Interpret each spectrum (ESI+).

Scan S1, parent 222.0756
++++, over 60%: 160.0754 [C10H10NO+ loss of CH2O3], 162.0546 [C9H8NO2+ loss of C2H4O2], 204.0650 [C11H10NO3+ loss of H2O] | +++, 25 to 60%: 147.0438 [C9H7O2+ loss of C2H5NO2], 205.0852, 149.0232 [C8H5O3+ loss of C3H7NO], 58.0653 [C3H8N+ loss of C8H4O4] | ++, 5 to 25%: 149.0596 [C9H9O2+ loss of C2H3NO2], 119.0490 [C8H7O+ loss of C3H5NO3], 176.0698 [C10H10NO2+ loss of CH2O2]
ID: C11H12NO4+; most likely C11H11NO4 as [M+H]+. No structure assigned. Elutes at 2.3 min.

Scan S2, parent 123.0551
++++, over 60%: 123.0550 [C6H7N2O+ (precursor)] | +++, 25 to 60%: 79.0177 [C5H3O+ loss of CH4N2] | ++, 5 to 25%: 88.0230, 56.9650, 80.0493 [C5H6N+ loss of HNCO] | +, up to 5%: 95.0490, 96.0442 [C5H6NO+ loss of HCN], 70.0125, 105.0698, 67.0542 [C5H7+ loss of CN2O]
ID: C6H7N2O+; most likely C6H6N2O as [M+H]+. No structure assigned. Likely class: Pyridines and derivatives. Elutes at 0.6 min.
Candidates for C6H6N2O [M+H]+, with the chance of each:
  Nicotinamide, NC(=O)c1cccnc1 21%
  none of these 79%

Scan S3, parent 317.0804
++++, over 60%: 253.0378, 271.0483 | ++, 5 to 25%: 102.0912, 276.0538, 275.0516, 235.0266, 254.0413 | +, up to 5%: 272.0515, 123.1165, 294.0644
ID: Not annotated. Elutes at 2.7 min.

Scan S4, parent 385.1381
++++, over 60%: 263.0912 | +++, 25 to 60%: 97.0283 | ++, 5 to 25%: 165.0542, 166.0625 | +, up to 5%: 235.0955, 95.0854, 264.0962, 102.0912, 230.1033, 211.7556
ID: Unknown. Elutes at 0.9 min.

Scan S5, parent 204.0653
++++, over 60%: 162.0547 [C9H8NO2+ loss of C2H2O], 160.0755 [C10H10NO+ loss of CO2], 145.0521 [C9H7NO+•] | +++, 25 to 60%: 139.9819, 186.0546 [C11H8NO2+ loss of H2O] | ++, 5 to 25%: 190.0495 [C10H8NO3+ loss of CH2], 151.0728, 204.0644 [C11H10NO3+ (precursor)], 142.0649 [C10H8N+ loss of CH2O3], 117.0572 [C8H7N+•]
ID: Composition C11H10NO3+; not identified further. Elutes at 2.3 min.

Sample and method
Species: Alternaria
Instrument: Q Exactive
Preparation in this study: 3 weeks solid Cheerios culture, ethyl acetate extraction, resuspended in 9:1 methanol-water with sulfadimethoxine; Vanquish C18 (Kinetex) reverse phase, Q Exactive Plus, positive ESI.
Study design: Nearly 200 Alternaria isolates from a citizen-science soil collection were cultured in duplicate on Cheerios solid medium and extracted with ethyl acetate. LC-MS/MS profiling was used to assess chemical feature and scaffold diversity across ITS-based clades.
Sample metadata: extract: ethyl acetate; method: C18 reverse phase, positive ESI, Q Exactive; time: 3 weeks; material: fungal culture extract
Title: Chemical and Genetic Fungal Diversity
Tags: LCMS, ALTERNARIA
Accession: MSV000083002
